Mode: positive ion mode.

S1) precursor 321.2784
79.0552 [4]
81.0333 [3] C5H5O+
81.0698 [14] C6H9+
83.0867 [3]
87.0445 [6] C4H7O2+
91.0545 [3] C7H7+
93.0692 [4] C7H9+
95.0859 [9] C7H11+
96.0882 [1]
97.1013 [3] C7H13+
105.0693 [1] C8H9+
107.0851 [5] C8H11+
109.1017 [5] C8H13+
113.0590 [8] C6H9O2+
121.1007 [5] C9H13+
123.1162 [2] C9H15+
133.0990 [2]
135.1148 [1]
137.1312 [2] C10H17+
147.1156 [1] C11H15+
149.1312 [2] C11H17+
151.1480 [2] C11H19+
159.1185 [1]
161.1344 [2]
163.1475 [1] C12H19+
165.1592 [1]
173.1295 [1]
175.1470 [1] C13H19+
177.1636 [2] C13H21+
187.1511 [1]
189.1628 [1] C14H21+
191.1774 [1]
263.2380 [1]
285.2584 [2] C21H33+ loss of 2 H2O
303.2678 [4] C21H35O+ loss of H2O
321.2787 [100] C21H37O2+ (precursor)
Interpretation: Ion formula C21H37O2+; adduct and structure open. It comes off at 350 s.

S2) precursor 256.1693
152.0609 [4]
165.0698 [11]
166.0776 [4]
167.0852 [100] C13H11+ loss of C4H11NO
168.0898 [12]
256.1696 [2] C17H22NO+ (precursor)
Interpretation: Ion formula C17H22NO+; adduct and structure open. It comes off at 173 s.

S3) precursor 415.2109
83.0845 [6] C6H11+
91.0535 [15] C7H7+
97.0142 [5]
104.0357 [5]
104.0625 [7]
108.0820 [6]
111.0485 [8]
119.0840 [100] C9H11+
120.0896 [7]
121.0605 [7]
129.0566 [10]
133.0686 [7]
135.0797 [17] C9H11O+
136.0738 [9]
137.1271 [8]
145.0996 [11] C11H13+
147.0664 [13]
149.1363 [5]
155.0815 [6]
159.1047 [6]
162.1432 [4]
176.0840 [7]
183.0344 [5]
189.1602 [6]
193.0383 [4]
199.1439 [6]
203.0659 [5]
266.9911 [6]
297.2054 [6]
355.2515 [5]
356.2759 [9]
373.2769 [5]
379.3622 [6]
381.2835 [5]
413.2664 [29]
413.3693 [6]
Interpretation: Ion formula C24H31O6+; adduct and structure open. It comes off at 238 s.

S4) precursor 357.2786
81.0703 [2] C6H9+
91.0561 [3]
93.0690 [4] C7H9+
95.0848 [3] C7H11+
105.0702 [4] C8H9+
109.1015 [4] C8H13+
121.1024 [6]
128.0627 [2]
131.0788 [2]
134.1059 [3]
135.1232 [2]
146.1071 [3]
147.1159 [5] C11H15+
149.1322 [5] C11H17+
161.1310 [5] C12H17+
163.1460 [2]
177.1247 [2]
181.1255 [3]
189.1566 [4]
195.1360 [5] C12H19O2+
201.1692 [5]
203.1718 [2]
209.1537 [3] C13H21O2+
215.1754 [7]
223.1679 [3] C14H23O2+
229.1944 [7] C17H25+
235.1750 [2]
243.2113 [5] C18H27+
247.1689 [5] C16H23O2+
249.2022 [2]
261.1849 [15] C17H25O2+ loss of C7H12
263.2001 [2] C17H27O2+ loss of C7H10
297.2520 [2]
321.2623 [3]
339.2669 [5] C24H35O+ loss of H2O
357.2782 [100] C24H37O2+ (precursor)
Interpretation: Ion formula C24H37O2+; adduct and structure open. It comes off at 227 s.

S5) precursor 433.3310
83.0870 [6]
95.0853 [6] C7H11+
109.0999 [6] C8H13+
113.0570 [13]
123.0452 [7]
136.1211 [5]
138.0574 [7]
149.1024 [8]
161.1312 [10] C12H17+
163.1149 [8]
171.1171 [6] C13H15+
179.0567 [6]
191.1710 [6]
196.0270 [7]
199.1567 [10]
227.1467 [8]
233.1086 [7]
255.2090 [35] C19H27+
256.2157 [12]
271.2550 [8]
273.1781 [6]
273.2205 [100] C19H29O+
274.2282 [12] C19H30O+•
275.1226 [6]
292.0710 [9]
341.2611 [6]
357.2757 [16] C24H37O2+ loss of C3H8O2
381.3173 [7]
387.1992 [6]
395.1935 [6]
399.3195 [7]
414.3079 [6]
415.3246 [49]
416.3302 [18]
431.3147 [8]
433.3283 [71] C27H45O4+ (precursor)
Interpretation: Ion formula C27H45O4+; adduct and structure open. It comes off at 312 s.
Ranked candidates for C27H44O4 [M+H]+: CC1COC(C2(O)OC3CC4C5CCC6CC(O)CCC6(C)C5CCC4(C)C3C2C)C1: 21%; CC1COC2(OC3CC4C5CCC6CC(O)CCC6(C)C5CCC4(C)C3C2C)C(O)C1: 7%; CC1COC2(OC3CC4C5CCC6CC(O)CCC6(C)C5CCC4(C)C3C2C)C1CO: 6%; Barbourgenin, CC1C2C(CC3C4CCC5CC(O)CCC5(C)C4CCC32C)OC12CCC(CO)CO2: 6%; CC1C2C(CC3C4CCC5CC(O)CCC5(C)C4CCC32C)OC12CCC(C)(O)CO2: 4%; not listed: 56%

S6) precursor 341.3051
81.0704 [40] C6H9+
83.0857 [20] C6H11+
87.0411 [12]
95.0494 [7] C6H7O+
95.0848 [41] C7H11+
102.0628 [7]
107.0878 [19]
109.0998 [27] C8H13+
119.0846 [16] C9H11+
121.1001 [21] C9H13+
123.0452 [8]
123.1159 [28] C9H15+
124.1184 [8]
133.1063 [18]
135.1167 [27] C10H15+
149.1385 [14]
152.0617 [9]
161.1249 [18]
163.1487 [15]
175.1257 [8]
175.1565 [7]
177.1677 [7]
179.1760 [13]
189.1671 [15]
205.1947 [28]
263.2350 [8] C18H31O+ loss of C3H10O2
287.2727 [73] C21H35+ loss of 3 H2O
288.2806 [8]
288.8749 [9]
289.2813 [10]
305.2831 [45] C21H37O+ loss of 2 H2O
306.2901 [20]
322.2751 [11]
323.2928 [100] C21H39O2+ loss of H2O
324.2893 [38]
339.2915 [13]
Interpretation: Ion formula C21H41O3+; adduct and structure open. It comes off at 341 s.

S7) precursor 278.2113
81.0696 [1]
107.0853 [1] C8H11+
121.0652 [8] C8H9O+
122.0692 [1]
147.0823 [2]
153.0721 [1]
159.0796 [2]
173.0958 [2]
178.1211 [1] C11H16NO+ (piece *C(CN(C)C)c1ccc(OC)cc1)
203.0696 [1]
215.1065 [1]
215.1409 [9] C15H19O+ loss of C2H9NO
216.1449 [1]
217.1541 [1]
260.1376 [1]
260.2009 [68] C17H26NO+ loss of H2O
261.2054 [12]
262.2072 [1]
278.2118 [100] C17H28NO2+ (precursor)
Interpretation: Level 2: Venlafaxine | C17H27NO2 | [M+H]+ | COc1ccc(C(CN(C)C)C2(O)CCCCC2)cc1. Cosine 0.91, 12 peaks. It comes off at 164 s.

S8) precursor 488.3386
95.0849 [1]
105.0663 [2]
119.0844 [3] C9H11+
120.0810 [2]
121.0638 [8] C8H9O+
122.0719 [2]
123.1177 [2]
137.0425 [1]
138.0928 [2]
149.1266 [1]
156.1033 [2]
161.1086 [2]
161.1331 [14]
162.1377 [1]
164.1022 [2]
200.1598 [1]
261.1812 [1]
271.2037 [7] C19H27O+
272.2100 [2]
280.2842 [1]
317.1944 [1]
360.6652 [1]
378.3154 [1]
381.2772 [5] C26H37O2+
382.2789 [2]
410.3035 [13] C27H40NO2+ loss of C2H6O3
413.2715 [2]
421.6948 [1]
428.3154 [52] C27H42NO3+ loss of C2H4O2
428.3925 [1]
429.3181 [18]
430.3285 [3] C27H44NO3+ loss of C2H2O2
444.3174 [1]
450.3137 [1]
470.3242 [11] C29H44NO4+ loss of H2O
488.3372 [100] C29H46NO5+ (precursor)
Interpretation: Likely formula C29H45NO5 ([M+H]+, ion C29H46NO5+). It comes off at 195 s.

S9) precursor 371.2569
79.0556 [8]
81.0685 [11]
105.0685 [9] C8H9+
109.0668 [9]
119.0859 [19] C9H11+
121.1041 [10]
129.0698 [13] C10H9+
130.0773 [9]
133.1040 [10]
143.0832 [13]
145.1020 [54]
147.1162 [60] C11H15+
154.0801 [8]
155.0853 [11] C12H11+
157.0986 [11]
159.1183 [25]
161.1299 [14]
165.1258 [15] C11H17O+
171.1187 [13]
175.1507 [8]
179.0918 [8]
185.1306 [16] C14H17+
199.1477 [23] C15H19+
211.1490 [12]
212.1628 [9]
213.1683 [24]
225.1690 [8]
229.1602 [12]
243.1377 [16] C16H19O2+
307.2429 [23] C23H31+ loss of CH2O2 + H2O
325.2519 [100] C23H33O+ loss of CH2O2
326.2528 [28]
335.2454 [11]
353.2451 [28] C24H33O2+ loss of H2O
354.2554 [8]
371.2572 [64] C24H35O3+ (precursor)
Interpretation: Ion formula C24H35O3+; adduct and structure open. It comes off at 236 s.
Ranked candidates: 3,12-Diketocholanic acid, CC(CCC(=O)O)C1CCC2C3CCC4CC(=O)CCC4(C)C3CC(=O)C12C as [M+H-H2O]+: 38%; 3-alpha-7-beta-12-keto, CC(CCC(=O)O)C1CCC2C3C(O)CC4CC(O)CCC4(C)C3CC(=O)C12C as [M+H-2H2O]+: 3%; not listed: 59%

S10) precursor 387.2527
97.0611 [7]
105.0716 [10]
107.0853 [9] C8H11+
109.0618 [21]
121.1048 [15]
142.0776 [7]
157.1076 [9]
167.1089 [7]
173.1000 [11]
185.1336 [8]
195.1405 [7]
199.1483 [15] C15H19+
213.1642 [11] C16H21+
215.1776 [7] C16H23+
227.1482 [7]
229.1604 [7]
238.0533 [7]
243.1098 [10]
245.1476 [11]
255.1773 [8]
262.1909 [8]
285.0165 [7]
295.2013 [10]
300.1289 [11]
300.1608 [8]
316.1988 [8]
323.2369 [82] C23H31O+ loss of CH2O2 + H2O
324.2438 [14] C23H32O+•
333.2145 [31]
346.1523 [7]
351.2328 [30] C24H31O2+ loss of 2 H2O
353.2469 [8]
369.2430 [100] C24H33O3+ loss of H2O
370.2443 [33]
371.2621 [13]
387.2482 [9] C24H35O4+ (precursor)
Interpretation: Ion formula C24H35O4+; adduct and structure open. It comes off at 214 s.

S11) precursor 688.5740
124.1199 [3]
181.0893 [2]
183.0989 [2]
195.1789 [2]
221.1203 [2]
242.2469 [8] C15H32NO+
252.2738 [7]
253.2683 [2]
256.2542 [5]
256.2741 [6]
257.2734 [2]
266.2818 [3]
270.2787 [8] C17H36NO+
271.2853 [6]
284.2887 [9]
286.3165 [2]
288.2823 [4]
302.3060 [3]
359.2051 [2]
376.9643 [2]
391.1061 [2]
402.1856 [3]
425.2178 [3]
508.5078 [67] C33H66NO2+
509.1406 [2]
509.4650 [3]
509.5142 [18]
510.5101 [4]
526.5191 [100] C33H68NO3+
527.5233 [49]
528.5291 [8]
530.5357 [2]
552.5423 [3]
668.4332 [4]
685.4461 [3]
686.5608 [4]
Interpretation: Likely formula C39H77NO8 ([M+H]+, ion C39H78NO8+). It comes off at 499 s.

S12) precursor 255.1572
111.0789 [5]
117.0661 [3]
121.0970 [5]
135.0841 [7]
139.0768 [7]
151.1438 [9]
159.1151 [3]
165.0666 [3]
167.1419 [12] C11H19O+ loss of CH5NaO3
173.1329 [9]
173.9631 [3]
175.1558 [3]
179.1046 [5] C9H16NaO2+ loss of C3H8O2
191.1888 [5]
191.9924 [6]
193.1597 [9]
194.1668 [4]
195.1371 [100] C12H19O2+ loss of H5NaO2
197.1486 [6]
198.9662 [3]
199.0965 [4]
205.1606 [3]
209.1600 [8]
215.9951 [9]
218.0290 [4]
219.1302 [5]
224.1243 [5]
231.1173 [6]
233.1256 [4]
241.8406 [4]
242.0405 [5]
247.1080 [7]
249.1276 [4]
Interpretation: Ion formula C12H24NaO4+; adduct and structure open. It comes off at 204 s.

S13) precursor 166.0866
77.0934 [11]
84.0432 [5] C4H6NO+ loss of C5H6O
103.0641 [4]
120.0809 [100] C8H10N+ loss of CH2O2
121.0862 [7]
124.0879 [13]
125.0713 [5]
148.0856 [8]
149.0543 [5]
149.0746 [4]
Interpretation: Likely formula C9H11NO2 ([M+H]+, ion C9H12NO2+). It comes off at 591 s.
Ranked candidates for C9H11NO2 [M+H]+: Phenylalanine, NC(Cc1ccccc1)C(=O)O: 30%; not listed: 70%

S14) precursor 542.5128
83.0873 [3]
226.2522 [1]
240.2655 [5]
241.2728 [1]
252.2678 [9] C17H34N+
254.2474 [2]
270.2822 [14]
271.2790 [2]
272.2588 [11] C16H34NO2+
273.2594 [3]
288.2855 [2]
314.2671 [1]
506.4938 [10] C33H64NO2+ loss of 2 H2O
507.4945 [3]
524.5005 [100] C33H66NO3+ loss of H2O
525.5070 [28]
525.5657 [1]
526.5104 [6]
527.4819 [1]
539.5150 [1]
540.2596 [1]
542.5148 [24] C33H68NO4+ (precursor)
Interpretation: Likely formula C33H67NO4 ([M+H]+, ion C33H68NO4+). It comes off at 542 s.

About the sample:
Organism or sample type: Homo sapiens
MS platform: maXis
Method: reverse phase C18, ESI positive, maXis II
Extract: methanol-water (1:1)
Material: feces
Clinical group: healthy
Project: twin study
